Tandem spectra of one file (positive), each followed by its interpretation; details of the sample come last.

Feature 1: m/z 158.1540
158.1540 100 precursor
102.0914 39 C5H12NO+ (loss of C4H8)
106.9921 12
125.0028 10
113.9639 10
57.0704 9 C4H9+ (loss of C5H11NO)
97.0077 5
131.9746 4
128.9510 4
72.0811 3 C4H10N+ (loss of C5H10O)
55.9349 3
78.9972 2
103.0947 2
97.0648 2
98.0965 2 C6H12N+ (loss of C3H8O)
135.9458 2
86.0965 2 C5H12N+ (loss of C4H8O)
72.9374 2
90.9766 1
70.0655 1
69.0702 1
141.9589 1
Call: Composition C9H20NO+; not identified further. Estimated probability 1.00. Elutes at 4.1 min.

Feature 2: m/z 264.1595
264.1595 100 precursor
183.1020 97 C10H15O3+ (loss of C5H7N)
134.0967 65 C9H12N+ (loss of C6H10O3)
165.0912 61 C10H13O2+ (loss of C5H9NO)
246.1489 20 C15H20NO2+ (loss of H2O)
125.0600 17 C7H9O2+ (loss of C8H13NO)
137.0965 16 C9H13O+ (loss of C6H9NO2)
146.0967 14 C10H12N+ (loss of C5H10O3)
123.0807 13 C8H11O+ (loss of C7H11NO2)
108.0809 12 C7H10N+ (loss of C8H12O3)
184.1054 12
101.0598 11 C5H9O2+ (loss of C10H13NO)
99.0441 11 C5H7O2+ (loss of C10H15NO)
93.0699 9 C7H9+ (loss of C8H13NO3)
228.1385 8 C15H18NO+ (loss of 2 H2O)
135.1001 8
119.0858 7 C9H11+ (loss of C6H11NO3)
147.0808 7 C10H11O+ (loss of C5H11NO2)
166.0944 7
95.0856 6 C7H11+ (loss of C8H11NO3)
82.0652 5 C5H8N+ (loss of C10H14O3)
97.0649 5 C6H9O+ (loss of C9H13NO2)
Call: Composition C15H22NO3+; not identified further. Estimated probability 0.99. Elutes at 4.1 min.

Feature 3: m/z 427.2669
427.2667 100 precursor
183.1024 20 C10H15O3+
95.0858 17 C7H11+
107.0857 15 C8H11+
125.0965 15 C8H13O+
123.0808 12 C8H11O+
93.0700 12 C7H9+
133.1017 12 C10H13+
121.1016 11 C9H13+
165.0912 10 C10H13O2+
81.0701 10 C6H9+
375.2166 10
109.1014 10 C8H13+
143.1070 10 C8H15O2+
147.1171 9 C11H15+
119.0859 9 C9H11+
149.0599 9 C9H9O2+
137.0965 9 C9H13O+
159.1169 9 C12H15+
145.1017 9 C11H13+
99.0442 8 C5H7O2+
319.1908 8
Call: Likely formula C21H40O7 ([M+Na]+, ion C21H40NaO7+). Class: Fatty Acyls. Another ion of the same compound would help confirm this. Estimated probability 0.92. Elutes at 4.2 min.

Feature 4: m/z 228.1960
95.0856 100 C7H11+ (loss of C6H15NO2)
109.1013 63 C8H13+ (loss of C5H13NO2)
175.1484 63 C13H19+ (loss of 2 H2O + NH3)
81.0700 43 C6H9+ (loss of C7H17NO2)
83.0857 39 C6H11+ (loss of C7H15NO2)
67.0546 30 C5H7+ (loss of C8H19NO2)
97.1012 28 C7H13+ (loss of C6H13NO2)
193.1593 24 C13H21O+ (loss of H2O + NH3)
133.1015 23 C10H13+ (loss of C3H13NO2)
69.0702 22 C5H9+ (loss of C8H17NO2)
55.0547 20 C4H7+ (loss of C9H19NO2)
119.0858 19 C9H11+ (loss of C4H15NO2)
93.0699 13 C7H9+ (loss of C6H17NO2)
147.1171 12 C11H15+ (loss of C2H11NO2)
228.1959 12 precursor
111.0806 11 C7H11O+ (loss of C6H15NO)
151.1483 10 C11H19+ (loss of C2H7NO2)
176.1517 10
97.0648 9 C6H9O+ (loss of C7H17NO)
137.0965 8
105.0700 8 C8H9+ (loss of C5H17NO2)
135.1171 8 C10H15+ (loss of C3H11NO2)
Call: Composition C13H26NO2+; not identified further. Class: Fatty Acyls. Estimated probability 1.00. Elutes at 4.2 min.

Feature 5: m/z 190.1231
109.0650 100 C7H9O+ (loss of C5H7N)
132.0811 80 C9H10N+ (loss of C3H6O)
172.1122 67 C12H14N+ (loss of H2O)
148.1124 60 C10H14N+ (loss of C2H2O)
190.1231 59 precursor
108.0809 43 C7H10N+ (loss of C5H6O)
146.0967 43 C10H12N+ (loss of C2H4O)
128.0196 13
147.1049 10 C10H13N+•
108.0446 9 C6H6NO+ (loss of C6H10)
94.0653 9 C6H8N+ (loss of C6H8O)
131.0859 9 C10H11+ (loss of C2H5NO)
173.1158 8
157.0888 7
81.0701 7 C6H9+ (loss of C6H7NO)
133.0845 7
110.0683 7
149.1154 6
82.0653 6 C5H8N+ (loss of C7H8O)
105.9632 5
107.0857 4
106.0653 4
Call: Likely formula C12H15NO ([M+H]+, ion C12H16NO+). Estimated probability 0.89. Elutes at 4.2 min.

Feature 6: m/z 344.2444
240.2323 100 C15H30NO+ (loss of C3H4O4)
291.1955 31 C18H27O3+ (loss of 2 H2O + NH3)
241.2358 28
89.0598 17
263.2006 17 C17H27O2+ (loss of CH7NO3)
109.1015 13 C8H13+
107.0856 12 C8H11+
121.1014 12 C9H13+
95.0856 12 C7H11+
273.1849 11 C18H25O2+ (loss of H9NO3)
125.0964 11 C8H13O+
81.0700 11 C6H9+
133.0862 11
93.0700 10 C7H9+
123.0805 10 C8H11O+
275.2005 9
135.1172 9 C10H15+
133.1015 8 C10H13+
79.0544 8 C6H7+
293.2121 7
71.0857 7 C5H11+
83.0857 7 C6H11+
Call: Composition C18H34NO5+; not identified further. Estimated probability 0.93. Elutes at 4.2 min.

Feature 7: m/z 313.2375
109.1014 100 C8H13+
149.0599 89
277.2162 86 C18H29O2+ (loss of 2 H2O)
295.2269 79 C18H31O3+ (loss of H2O)
95.0856 71 C7H11+
67.0546 70 C5H7+
81.0701 68 C6H9+
163.0753 59
107.0857 54 C8H11+
173.1175 52
121.1014 51 C9H13+ (loss of C9H20O4)
93.0699 49 C7H9+
141.1276 47
71.0858 40 C5H11+
155.1068 40 C9H15O2+ (loss of C9H18O2)
279.1957 39
133.1014 36 C10H13+ (loss of C8H20O4)
83.0856 35 C6H11+
135.1173 33 C10H15+ (loss of C8H18O4)
153.0912 33
119.0858 32 C9H11+ (loss of C9H22O4)
137.0963 30 C9H13O+ (loss of C9H20O3)
Call: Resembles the [M+H]+ spectrum of FA 18:2;O (m/z 297.2424); the precursor differs by +O. Likely C18H32O4, observed as [M+H]+. The link is tentative. Elutes at 4.2 min.

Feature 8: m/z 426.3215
355.2633 100 C24H35O2+ (loss of H9NO3)
373.2739 28 C24H37O3+ (loss of 2 H2O + NH3)
356.2667 28
213.1641 9 C16H21+
374.2770 8
337.2529 8 C24H33O+ (loss of H11NO4)
107.0856 7 C8H11+
159.1168 7 C12H15+
133.1015 6 C10H13+
145.1014 6 C11H13+
199.1487 6 C15H19+
245.1536 6
119.0858 6 C9H11+
147.1172 6 C11H15+
81.0700 6 C6H9+
227.1431 5 C16H19O+ (loss of C8H25NO4)
319.2422 5
95.0855 5 C7H11+
209.1327 5 C16H17+
227.1795 5 C17H23+ (loss of C7H21NO5)
161.1326 4 C12H17+
105.0700 4 C8H9+
Call: [M+NH4]+, C24H40O5, CC(CCC(=O)O)C1CCC2C3C(O)CC4CC(O)CCC4(C)C3CC(O)C12C, cholic acid [level 2]. (Steroids and steroid derivatives). Elutes at 4.3 min.

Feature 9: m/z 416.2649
99.0441 100 C5H7O2+
211.1331 98 C12H19O3+
133.1015 64 C10H13+
193.1230 56 C12H17O2+
175.1120 53 C12H15O+
101.0598 38 C5H9O2+
85.0649 37 C5H9O+
81.0701 34 C6H9+
113.0599 32 C6H9O2+
147.1171 24 C11H15+
95.0855 24 C7H11+
107.0856 23 C8H11+
93.0700 22 C7H9+
123.0807 21 C8H11O+
55.0547 20 C4H7+
157.1014 18 C12H13+
151.1120 18 C10H15O+
83.0856 17 C6H11+
129.0548 17 C6H9O3+
119.0857 16 C9H11+
109.1014 16 C8H13+
125.0963 16 C8H13O+
Call: Likely formula C21H34O7 ([M+NH4]+, ion C21H38NO7+). Estimated probability 0.92. Elutes at 4.3 min.

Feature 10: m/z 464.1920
149.0599 100 C9H9O2+
149.0235 50 C8H5O3+
193.0865 18 C11H13O3+
89.0598 18 C4H9O2+
105.0336 12 C7H5O+
150.0632 10
150.0268 4
241.1435 4
194.0899 3
67.0546 2
227.1281 2
121.1014 2
125.0965 2
245.1385 2
Call: Likely formula C23H26O9 ([M+NH4]+, ion C23H30NO9+). Class: Benzene and substituted derivatives. Estimated probability 0.99. Elutes at 4.3 min.
Ranked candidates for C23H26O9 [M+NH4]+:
  O=C(OCCOCCOC(=O)c1ccccc1C(=O)OCCOCCO)c1ccccc1 (in silico) (0.23)
  not listed (0.77)

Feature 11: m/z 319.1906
165.0912 100 C10H13O2+ (loss of C9H14O2)
203.1072 22 C13H15O2+ (loss of C6H12O2)
301.1799 20 C19H25O3+ (loss of H2O)
283.1694 18 C19H23O2+ (loss of 2 H2O)
166.0944 13
149.0963 13 C10H13O+ (loss of C9H14O3)
177.0913 9 C11H13O2+ (loss of C8H14O2)
189.0915 8 C12H13O2+ (loss of C7H14O2)
319.1904 7 precursor
125.0965 7 C8H13O+ (loss of C11H14O3)
93.0700 6 C7H9+
137.0965 5 C9H13O+ (loss of C10H14O3)
97.1013 5 C7H13+
302.1834 5
95.0855 5 C7H11+
155.1068 5 C9H15O2+ (loss of C10H12O2)
284.1728 5
191.1070 5 C12H15O2+ (loss of C7H12O2)
109.1014 5 C8H13+
255.1743 4
107.0857 4
273.1487 4
Call: Composition C19H27O4+; not identified further. Estimated probability 1.00. Elutes at 4.3 min.

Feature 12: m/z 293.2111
275.2007 100 C18H27O2+ (loss of H2O)
93.0700 55 C7H9+
107.0857 53 C8H11+ (loss of C10H18O3)
81.0701 51 C6H9+
95.0856 47 C7H11+ (loss of C11H18O3)
121.1014 45 C9H13+ (loss of C9H16O3)
293.2114 44 precursor
277.2165 41
109.1014 40 C8H13+ (loss of C10H16O3)
171.1382 39 C10H19O2+ (loss of C8H10O)
135.1171 37 C10H15+ (loss of C8H14O3)
149.0963 37 C10H13O+ (loss of C8H16O2)
123.0807 35 C8H11O+ (loss of C10H18O2)
67.0546 34 C5H7+
151.1121 34 C10H15O+ (loss of C8H14O2)
125.0965 32 C8H13O+ (loss of C10H16O2)
147.1172 30 C11H15+ (loss of C7H14O3)
105.0701 30 C8H9+ (loss of C10H20O3)
90.9767 30
119.0859 28 C9H11+ (loss of C9H18O3)
133.1016 27 C10H13+ (loss of C8H16O3)
83.0857 26 C6H11+
Call: Composition C18H29O3+; not identified further. Estimated probability 0.99. Elutes at 4.3 min.

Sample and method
Sample origin: Homo sapiens
Mass spectrometer: Q Exactive
Study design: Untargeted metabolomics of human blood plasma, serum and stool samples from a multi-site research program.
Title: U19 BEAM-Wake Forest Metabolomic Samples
Tags: Serum, Plasma, Fecal
